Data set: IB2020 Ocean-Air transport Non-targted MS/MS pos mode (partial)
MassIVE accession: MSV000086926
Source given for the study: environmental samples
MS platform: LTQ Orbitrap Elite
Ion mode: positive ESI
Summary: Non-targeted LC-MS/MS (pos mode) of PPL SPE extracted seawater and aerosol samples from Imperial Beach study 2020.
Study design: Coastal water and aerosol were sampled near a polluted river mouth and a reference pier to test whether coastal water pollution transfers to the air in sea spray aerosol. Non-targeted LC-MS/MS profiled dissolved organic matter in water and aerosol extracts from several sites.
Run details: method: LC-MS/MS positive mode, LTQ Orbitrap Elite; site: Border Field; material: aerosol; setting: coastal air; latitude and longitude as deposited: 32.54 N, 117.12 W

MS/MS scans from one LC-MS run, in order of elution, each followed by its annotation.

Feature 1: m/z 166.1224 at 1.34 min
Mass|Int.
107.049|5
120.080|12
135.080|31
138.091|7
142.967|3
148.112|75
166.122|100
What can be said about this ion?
Fragments: 148.112 C10H14N+, 138.091 C8H12NO+, 135.080 C9H11O+, 120.080 C8H10N+, 107.049 C7H7O+. The ion is C10H16NO+.

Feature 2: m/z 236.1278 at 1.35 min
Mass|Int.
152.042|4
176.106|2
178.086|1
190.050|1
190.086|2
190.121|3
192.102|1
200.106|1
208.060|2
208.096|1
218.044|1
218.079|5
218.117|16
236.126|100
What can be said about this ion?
Assigned ions: 218.117 C13H16NO2+, 190.121 C12H16NO+, 190.086 C11H12NO2+, 176.106 C11H14NO+. The ion is C13H18NO3+.

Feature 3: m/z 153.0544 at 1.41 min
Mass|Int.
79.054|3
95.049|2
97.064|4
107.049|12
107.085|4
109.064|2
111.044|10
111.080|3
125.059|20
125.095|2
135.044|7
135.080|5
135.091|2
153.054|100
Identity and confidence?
The ion is C8H9O3+.

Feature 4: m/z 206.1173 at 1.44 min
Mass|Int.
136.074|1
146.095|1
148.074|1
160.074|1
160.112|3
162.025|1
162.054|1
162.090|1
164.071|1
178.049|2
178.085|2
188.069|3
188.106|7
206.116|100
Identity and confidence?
The ion is C12H16NO2+.

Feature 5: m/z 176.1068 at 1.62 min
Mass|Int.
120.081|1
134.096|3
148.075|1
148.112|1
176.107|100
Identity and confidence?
Fragments: 148.112 C10H14N+, 148.075 C9H10NO+, 134.096 C9H12N+, 120.081 C8H10N+. The ion is C11H14NO+.

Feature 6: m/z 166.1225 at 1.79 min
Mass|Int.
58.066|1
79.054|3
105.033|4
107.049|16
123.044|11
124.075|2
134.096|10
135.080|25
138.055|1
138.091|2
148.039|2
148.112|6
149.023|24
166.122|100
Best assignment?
Peaks explained: 148.112 C10H14N+, 135.080 C9H11O+, 134.096 C9H12N+, 107.049 C7H7O+. The ion is C10H16NO+.

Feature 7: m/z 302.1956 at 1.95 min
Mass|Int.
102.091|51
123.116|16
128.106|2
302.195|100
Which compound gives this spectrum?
C15H28NO5+; most likely C15H27NO5 as [M+H]+. No structure assigned.
Ranked candidates for C15H27NO5 [M+H]+: CC1(C)CC(OC(=O)CCC(=O)O)CC(C)(C)N1CCO 0.62; CC1(C)CC(O)CC(C)(C)N1CCOC(=O)CCC(=O)O 0.05; CCON1C(C)(C)CC(OC(=O)CCC(=O)O)CC1(C)C 0.04; CC(O)N1C(C)(C)CC(OC(=O)CCC(=O)O)CC1(C)C 0.03; not listed 0.26

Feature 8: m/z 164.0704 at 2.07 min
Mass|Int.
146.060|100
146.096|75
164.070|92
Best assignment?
The ion is C9H10NO2+.
Ranked candidates for C9H9NO2 [M+H]+: 3-hydroxy-3-methyloxindole, CC1(O)C(=O)Nc2ccccc21 0.22; not listed 0.78

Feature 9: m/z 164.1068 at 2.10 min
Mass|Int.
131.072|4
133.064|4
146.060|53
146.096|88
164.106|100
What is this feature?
C10H14NO+; most likely C10H13NO as [M+H]+. No structure assigned.
Ranked candidates for C10H13NO [M+H]+: Methcathinone, CNC(C)C(=O)c1ccccc1 0.34; not listed 0.66

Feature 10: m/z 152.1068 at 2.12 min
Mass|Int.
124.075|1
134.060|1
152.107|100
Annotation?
The ion is C9H14NO+.

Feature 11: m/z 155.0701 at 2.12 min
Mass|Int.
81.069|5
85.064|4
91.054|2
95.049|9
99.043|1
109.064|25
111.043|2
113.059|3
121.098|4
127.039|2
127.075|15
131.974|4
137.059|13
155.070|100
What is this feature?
The ion is C8H11O3+.

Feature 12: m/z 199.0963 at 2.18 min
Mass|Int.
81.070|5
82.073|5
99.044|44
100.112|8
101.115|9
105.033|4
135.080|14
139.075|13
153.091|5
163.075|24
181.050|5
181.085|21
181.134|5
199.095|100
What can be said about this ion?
C10H15O4+; most likely C10H14O4 as [M+H]+. No structure assigned.
Ranked candidates for C10H14O4 [M+H]+: 1-(2-methyl-5-oxooxolan-2-yl)pentane-1,4-dione, CC(=O)CCC(=O)C1(C)CCC(=O)O1 0.20; not listed 0.80
